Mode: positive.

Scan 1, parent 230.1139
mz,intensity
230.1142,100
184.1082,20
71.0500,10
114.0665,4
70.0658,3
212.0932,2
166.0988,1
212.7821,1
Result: C9H16N3O4+; most likely C9H15N3O4 as [M+H]+. No structure assigned. Likely class: Carboxylic acids and derivatives. Estimated probability 0.95. Retention 7.7 min.
Fragment ions: 70.0658: C4H8N+ | 71.0500: C4H7O+ | 114.0665: C4H8N3O+ | 184.1082: C8H14N3O2+ (loss of CH2O2) | 230.1142: precursor

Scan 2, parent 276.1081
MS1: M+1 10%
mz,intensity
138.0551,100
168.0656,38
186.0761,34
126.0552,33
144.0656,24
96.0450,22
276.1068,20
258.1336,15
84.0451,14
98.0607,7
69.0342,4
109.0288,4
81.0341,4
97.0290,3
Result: The ion is C11H18NO7+. Likely class: Organooxygen compounds. Estimated probability 1.00. Retention 7.7 min.
Fragment ions: 69.0342: C4H5O+ | 81.0341: C5H5O+ | 84.0451: C4H6NO+ | 96.0450: C5H6NO+ | 98.0607: C5H8NO+ | 109.0288: C6H5O2+ | 126.0552: C6H8NO2+ | 138.0551: C7H8NO2+ | 144.0656: C6H10NO3+ | 168.0656: C8H10NO3+ | 186.0761: C8H12NO4+ (loss of C3H6O3) | 276.1068: precursor

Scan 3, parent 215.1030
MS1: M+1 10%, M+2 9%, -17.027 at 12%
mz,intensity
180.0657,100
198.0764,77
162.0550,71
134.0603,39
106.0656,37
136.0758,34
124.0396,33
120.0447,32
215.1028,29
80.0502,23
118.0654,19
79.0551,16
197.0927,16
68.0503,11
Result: The ion is C9H15N2O4+. Estimated probability 0.99. Retention 7.7 min.
Fragment ions: 68.0503: C4H6N+ | 79.0551: C6H7+ | 80.0502: C5H6N+ | 106.0656: C7H8N+ | 118.0654: C8H8N+ (loss of CH7NO4) | 120.0447: C7H6NO+ (loss of C2H9NO3) | 124.0396: C6H6NO2+ (loss of C3H9NO2) | 134.0603: C8H8NO+ (loss of CH7NO3) | 136.0758: C8H10NO+ (loss of CH5NO3) | 162.0550: C9H8NO2+ (loss of 2 H2O + NH3) | 180.0657: C9H10NO3+ (loss of H2O + NH3) | 197.0927: C9H13N2O3+ (loss of H2O) | 198.0764: C9H12NO4+ (loss of NH3) | 215.1028: precursor

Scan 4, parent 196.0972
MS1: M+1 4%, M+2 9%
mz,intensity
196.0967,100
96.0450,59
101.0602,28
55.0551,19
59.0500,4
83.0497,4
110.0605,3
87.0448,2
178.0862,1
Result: The ion is C10H14NO3+. Estimated probability 0.99. Retention 7.8 min.
Candidates for C10H13NO3 [M+H]+, with the chance of each: 5-(4-oxo-1-pyridinyl)pentanoic acid, O=C(O)CCCCn1ccc(=O)cc1 (0.14) | O=C([O-])CCCC[n+]1cccc(O)c1 (in silico) (0.03) | not listed (0.83)
Fragment ions: 55.0551: C4H7+ | 59.0500: C3H7O+ | 83.0497: C5H7O+ | 96.0450: C5H6NO+ | 101.0602: C5H9O2+ (loss of C5H5NO) | 110.0605: C6H8NO+ (loss of C4H6O2) | 196.0967: precursor

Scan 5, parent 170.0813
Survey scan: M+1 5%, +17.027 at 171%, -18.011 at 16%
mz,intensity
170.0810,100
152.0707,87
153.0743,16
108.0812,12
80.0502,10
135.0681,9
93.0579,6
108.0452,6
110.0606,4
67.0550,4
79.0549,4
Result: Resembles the [M+H]+ spectrum of 5-acetyl-2,6-dimethyl-2,3-dihydro-1H-pyridin-4-one (CC(=O)C1=C(C)NC(C)CC1=O, m/z 168.1019); the precursor differs by +O -CH2. So [M+H]+ of C8H11NO3. The link is tentative. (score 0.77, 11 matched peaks). Retention 7.9 min.
Fragment ions: 79.0549: C6H7+ (loss of C2H5NO3) | 80.0502: C5H6N+ (loss of C3H6O3) | 108.0452: C6H6NO+ (loss of C2H6O2) | 108.0812: C7H10N+ (loss of CH2O3) | 110.0606: C6H8NO+ (loss of C2H4O2) | 135.0681: C8H9NO+• | 152.0707: C8H10NO2+ (loss of H2O) | 170.0810: precursor

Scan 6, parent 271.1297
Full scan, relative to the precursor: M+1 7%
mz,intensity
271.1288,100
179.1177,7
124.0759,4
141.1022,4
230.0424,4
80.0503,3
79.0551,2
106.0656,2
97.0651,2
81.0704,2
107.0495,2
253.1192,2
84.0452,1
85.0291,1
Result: Best ion formula, uncertain: C12H19N2O5+. Estimated probability 0.87. Retention 8.0 min.
Candidates for C12H18N2O5 [M+H]+, with the chance of each: O=C(O)CCC(NC(=O)C1CC2CCC1N2)C(=O)O (0.10) | COC(=O)CC(NC(=O)C1CC2CCC1N2)C(=O)O (0.07) | not listed (0.83)
Fragment ions: 79.0551: C6H7+ | 80.0503: C5H6N+ | 81.0704: C6H9+ | 84.0452: C4H6NO+ | 85.0291: C4H5O2+ | 97.0651: C6H9O+ | 106.0656: C7H8N+ | 107.0495: C7H7O+ | 124.0759: C7H10NO+ | 141.1022: C7H13N2O+ | 179.1177: C10H15N2O+ (loss of C2H4O4) | 253.1192: C12H17N2O4+ (loss of H2O) | 271.1288: precursor

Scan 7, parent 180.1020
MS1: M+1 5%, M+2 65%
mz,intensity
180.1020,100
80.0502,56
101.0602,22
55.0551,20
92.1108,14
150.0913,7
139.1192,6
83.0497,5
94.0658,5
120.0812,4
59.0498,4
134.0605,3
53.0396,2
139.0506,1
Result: The ion is C10H14NO2+. Estimated probability 1.00. Retention 8.0 min.
Fragment ions: 55.0551: C4H7+ | 59.0498: C3H7O+ | 80.0502: C5H6N+ | 83.0497: C5H7O+ (loss of C5H7NO) | 94.0658: C6H8N+ (loss of C4H6O2) | 101.0602: C5H9O2+ (loss of C5H5N) | 120.0812: C8H10N+ (loss of C2H4O2) | 134.0605: C8H8NO+ (loss of C2H6O) | 150.0913: C9H12NO+ (loss of CH2O) | 180.1020: precursor

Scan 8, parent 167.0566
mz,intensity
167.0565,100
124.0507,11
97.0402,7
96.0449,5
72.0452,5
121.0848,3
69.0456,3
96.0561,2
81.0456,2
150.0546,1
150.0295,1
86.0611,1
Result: C6H7N4O2+; most likely C6H6N4O2 as [M+H]+. No structure assigned. Estimated probability 0.97. Retention 8.1 min.
Candidates for C6H6N4O2 [M+H]+, with the chance of each: 3-Methylxanthine, Cn1c(=O)[nH]c(=O)c2[nH]cnc21 (0.05) | 7-methyl-3,9-dihydropurine-2,8-dione, Cn1c(=O)[nH]c2[nH]c(=O)ncc21 (0.04) | 7-methylxanthine, Cn1cnc2nc(O)nc(O)c21 (0.03) | not listed (0.88)
Fragment ions: 69.0456: C3H5N2+ (loss of C3H2N2O2) | 72.0452: C3H6NO+ (loss of C3HN3O) | 81.0456: C4H5N2+ (loss of C2H2N2O2) | 96.0449: C5H6NO+ (loss of CHN3O) | 96.0561: C4H6N3+ (loss of C2HNO2) | 97.0402: C4H5N2O+ (loss of C2H2N2O) | 124.0507: C5H6N3O+ (loss of HNCO) | 150.0295: C6H4N3O2+ (loss of NH3) | 167.0565: precursor

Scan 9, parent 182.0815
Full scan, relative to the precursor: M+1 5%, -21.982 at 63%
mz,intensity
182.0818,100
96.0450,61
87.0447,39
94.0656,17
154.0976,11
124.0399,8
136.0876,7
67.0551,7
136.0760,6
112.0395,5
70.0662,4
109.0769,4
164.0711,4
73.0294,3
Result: The ion is C9H12NO3+. Estimated probability 0.98. Retention 8.1 min.
Candidates for C9H11NO3 [M+H]+, with the chance of each: 4-(2-Formyl-1H-pyrrol-1-yl)butanoic acid, O=Cc1cccn1CCCC(=O)O (0.11) | Tyrosine, NC(Cc1ccc(O)cc1)C(=O)O (0.05) | not listed (0.84)
Fragment ions: 67.0551: C5H7+ | 70.0662: C4H8N+ | 73.0294: C3H5O2+ | 87.0447: C4H7O2+ (loss of C5H5NO) | 94.0656: C6H8N+ (loss of C3H4O3) | 96.0450: C5H6NO+ (loss of C4H6O2) | 112.0395: C5H6NO2+ (loss of C4H6O) | 124.0399: C6H6NO2+ (loss of C3H6O) | 136.0760: C8H10NO+ (loss of CH2O2) | 164.0711: C9H10NO2+ (loss of H2O) | 182.0818: precursor

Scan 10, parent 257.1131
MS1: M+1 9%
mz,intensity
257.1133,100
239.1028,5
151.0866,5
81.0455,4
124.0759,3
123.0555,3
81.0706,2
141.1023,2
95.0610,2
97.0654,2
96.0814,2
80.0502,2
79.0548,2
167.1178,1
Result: Best ion formula, uncertain: C11H17N2O5+. Estimated probability 0.73. Retention 8.2 min.
Fragment ions: 79.0548: C6H7+ | 80.0502: C5H6N+ | 81.0455: C4H5N2+ | 81.0706: C6H9+ | 95.0610: C5H7N2+ | 96.0814: C6H10N+ | 97.0654: C6H9O+ | 123.0555: C6H7N2O+ | 124.0759: C7H10NO+ | 141.1023: C7H13N2O+ | 151.0866: C8H11N2O+ | 167.1178: C9H15N2O+ (loss of C2H2O4) | 239.1028: C11H15N2O4+ (loss of H2O) | 257.1133: precursor

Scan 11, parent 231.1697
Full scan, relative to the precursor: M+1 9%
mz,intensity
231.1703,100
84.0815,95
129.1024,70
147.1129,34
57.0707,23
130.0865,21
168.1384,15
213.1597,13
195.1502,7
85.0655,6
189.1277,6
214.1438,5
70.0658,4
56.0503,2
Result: C11H23N2O3+; most likely C11H22N2O3 as [M+H]+. No structure assigned. Likely class: Carboxylic acids and derivatives. Estimated probability 0.98. Retention 8.2 min.
Candidates for C11H22N2O3 [M+H]+, with the chance of each: 6-amino-2-(3-methylbutanoylamino)hexanoic acid, CC(C)CC(=O)NC(CCCCN)C(=O)O (0.12) | Lys-C5:0, CCCCC(=O)NC(CCCCN)C(=O)O (in silico) (0.12) | 2-amino-6-(pentanoylamino)hexanoic acid, CCCCC(=O)NCCCCC(N)C(=O)O (in silico) (0.03) | not listed (0.73)
Fragment ions: 57.0707: C4H9+ | 70.0658: C4H8N+ | 84.0815: C5H10N+ | 85.0655: C5H9O+ | 129.1024: C6H13N2O+ | 130.0865: C6H12NO2+ | 147.1129: C6H15N2O2+ (loss of C5H8O) | 168.1384: C10H18NO+ (loss of CH5NO2) | 195.1502: C11H19N2O+ (loss of 2 H2O) | 213.1597: C11H21N2O2+ (loss of H2O) | 214.1438: C11H20NO3+ (loss of NH3) | 231.1703: precursor

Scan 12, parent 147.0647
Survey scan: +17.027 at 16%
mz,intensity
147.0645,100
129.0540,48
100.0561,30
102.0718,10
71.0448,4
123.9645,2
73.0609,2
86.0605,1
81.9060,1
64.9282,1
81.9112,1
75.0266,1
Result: No confident match or formula. Retention 8.3 min.

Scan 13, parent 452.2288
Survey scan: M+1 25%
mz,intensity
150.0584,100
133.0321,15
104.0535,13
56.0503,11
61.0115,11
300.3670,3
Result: No annotation. Retention 8.3 min.

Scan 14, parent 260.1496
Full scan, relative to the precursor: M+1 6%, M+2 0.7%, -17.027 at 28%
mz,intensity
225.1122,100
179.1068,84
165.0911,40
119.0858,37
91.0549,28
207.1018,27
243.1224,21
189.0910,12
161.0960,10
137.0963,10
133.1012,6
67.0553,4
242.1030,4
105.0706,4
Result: The ion is C12H22NO5+. Estimated probability 1.00. Retention 8.4 min.
Fragment ions: 67.0553: C5H7+ | 91.0549: C7H7+ | 119.0858: C9H11+ | 133.1012: C10H13+ | 137.0963: C9H13O+ | 161.0960: C11H13O+ (loss of CH9NO4) | 165.0911: C10H13O2+ (loss of C2H9NO3) | 179.1068: C11H15O2+ (loss of CH7NO3) | 189.0910: C12H13O2+ (loss of H9NO3) | 207.1018: C12H15O3+ (loss of 2 H2O + NH3) | 225.1122: C12H17O4+ (loss of H2O + NH3) | 243.1224: C12H19O5+ (loss of NH3)

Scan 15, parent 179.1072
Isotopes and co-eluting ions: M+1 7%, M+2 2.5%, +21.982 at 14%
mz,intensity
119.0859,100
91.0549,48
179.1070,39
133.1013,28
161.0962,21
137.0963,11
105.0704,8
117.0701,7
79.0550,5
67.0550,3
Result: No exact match. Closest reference: 3-hydroxy-4,6-nonadienoic acid, CCC=CC=CC(O)CC(=O)O ([M+H-H2O]+ 153.0910), shifted by +26.0157 (+C2H2). Ion formula C11H15O2+. Suggests C2H2 more (two carbons and a double bond). Treat the relationship as a lead only. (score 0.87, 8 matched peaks). Retention 8.5 min.
Fragment ions: 67.0550: C5H7+ | 79.0550: C6H7+ | 91.0549: C7H7+ (loss of C4H8O2) | 105.0704: C8H9+ (loss of C3H6O2) | 117.0701: C9H9+ (loss of C2H6O2) | 119.0859: C9H11+ (loss of C2H4O2) | 133.1013: C10H13+ (loss of CH2O2) | 137.0963: C9H13O+ (loss of C2H2O) | 161.0962: C11H13O+ (loss of H2O) | 179.1070: precursor

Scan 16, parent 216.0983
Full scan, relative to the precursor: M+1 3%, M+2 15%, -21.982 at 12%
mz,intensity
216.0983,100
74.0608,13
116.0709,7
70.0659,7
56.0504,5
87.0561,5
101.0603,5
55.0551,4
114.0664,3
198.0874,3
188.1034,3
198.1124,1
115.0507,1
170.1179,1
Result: Best ion formula, uncertain: C8H14N3O4+. Estimated probability 0.90. Retention 8.5 min.
Fragment ions: 55.0551: C4H7+ | 56.0504: C3H6N+ | 70.0659: C4H8N+ | 74.0608: C3H8NO+ | 87.0561: C3H7N2O+ | 101.0603: C5H9O2+ | 114.0664: C4H8N3O+ | 115.0507: C4H7N2O2+ | 116.0709: C5H10NO2+ | 188.1034: C7H14N3O3+ (loss of CO) | 198.0874: C8H12N3O3+ (loss of H2O) | 216.0983: precursor

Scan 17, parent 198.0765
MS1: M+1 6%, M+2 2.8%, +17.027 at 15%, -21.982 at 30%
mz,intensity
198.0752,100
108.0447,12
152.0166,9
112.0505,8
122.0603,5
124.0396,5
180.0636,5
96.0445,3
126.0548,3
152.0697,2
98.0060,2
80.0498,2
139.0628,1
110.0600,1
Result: The ion is C9H12NO4+. Estimated probability 0.92. Retention 8.5 min.
Fragment ions: 80.0498: C5H6N+ | 96.0445: C5H6NO+ | 108.0447: C6H6NO+ (loss of C3H6O3) | 110.0600: C6H8NO+ (loss of C3H4O3) | 122.0603: C7H8NO+ (loss of C2H4O3) | 124.0396: C6H6NO2+ (loss of C3H6O2) | 126.0548: C6H8NO2+ (loss of C3H4O2) | 198.0752: precursor

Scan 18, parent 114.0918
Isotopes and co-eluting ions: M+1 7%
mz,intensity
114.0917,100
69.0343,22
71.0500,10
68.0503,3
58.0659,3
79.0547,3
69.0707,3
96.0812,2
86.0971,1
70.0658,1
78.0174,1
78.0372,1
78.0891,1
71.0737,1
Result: The ion is C6H12NO+. Estimated probability 1.00. Retention 8.6 min.
Fragment ions: 58.0659: C3H8N+ (loss of C3H4O) | 68.0503: C4H6N+ (loss of C2H6O) | 69.0343: C4H5O+ (loss of C2H7N) | 69.0707: C5H9+ (loss of CH3NO) | 71.0500: C4H7O+ (loss of C2H5N) | 79.0547: C6H7+ (loss of H2O + NH3) | 86.0971: C5H12N+ (loss of CO) | 96.0812: C6H10N+ (loss of H2O) | 114.0917: precursor

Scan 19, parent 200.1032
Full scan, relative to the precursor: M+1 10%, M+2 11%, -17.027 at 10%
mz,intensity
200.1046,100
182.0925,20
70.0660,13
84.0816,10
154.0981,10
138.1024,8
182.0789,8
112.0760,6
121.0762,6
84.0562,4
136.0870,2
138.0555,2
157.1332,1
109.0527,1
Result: The ion is C8H14N3O3+. Likely class: Carboxylic acids and derivatives. Estimated probability 1.00. Retention 8.6 min.
Fragment ions: 70.0660: C4H8N+ | 84.0562: C3H6N3+ | 84.0816: C5H10N+ | 112.0760: C6H10NO+ (loss of C2H4N2O2) | 121.0762: C7H9N2+ (loss of CH5NO3) | 136.0870: C7H10N3+ (loss of CH2O2 + H2O) | 138.0555: C7H8NO2+ (loss of CH6N2O) | 138.1024: C7H12N3+ (loss of CH2O3) | 154.0981: C7H12N3O+ (loss of CH2O2) | 182.0925: C8H12N3O2+ (loss of H2O) | 200.1046: precursor

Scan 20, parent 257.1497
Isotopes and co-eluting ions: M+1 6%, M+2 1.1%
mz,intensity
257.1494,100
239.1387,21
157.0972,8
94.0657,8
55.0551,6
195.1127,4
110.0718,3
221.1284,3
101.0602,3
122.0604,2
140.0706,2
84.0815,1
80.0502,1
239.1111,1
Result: C12H21N2O4+; most likely C12H20N2O4 as [M+H]+. No structure assigned. Estimated probability 0.77. Retention 8.7 min.
Candidates for C12H20N2O4 [M+H]+, with the chance of each: O=C(O)CCCCN=CC=NCCCCC(=O)O (in silico) (0.17) | not listed (0.83)
Fragment ions: 55.0551: C4H7+ | 80.0502: C5H6N+ | 84.0815: C5H10N+ | 94.0657: C6H8N+ | 101.0602: C5H9O2+ | 122.0604: C7H8NO+ | 140.0706: C7H10NO2+ | 157.0972: C7H13N2O2+ | 195.1127: C10H15N2O2+ (loss of C2H6O2) | 221.1284: C12H17N2O2+ (loss of 2 H2O) | 239.1387: C12H19N2O3+ (loss of H2O) | 257.1494: precursor

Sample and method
Species: Homo sapiens
Instrument: Thermo Q Exactive HF hybrid Orbitrap
Study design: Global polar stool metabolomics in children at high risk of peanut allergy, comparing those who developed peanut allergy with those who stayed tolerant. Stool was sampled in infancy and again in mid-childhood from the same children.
Material: feces
Clinical group: peanut allergic
This injection: allergic infant: Allergic 8 yrs; chromatography: HILIC; SeQuant ZIC-pHILIC (150 x 2.1 mm,5um)
Data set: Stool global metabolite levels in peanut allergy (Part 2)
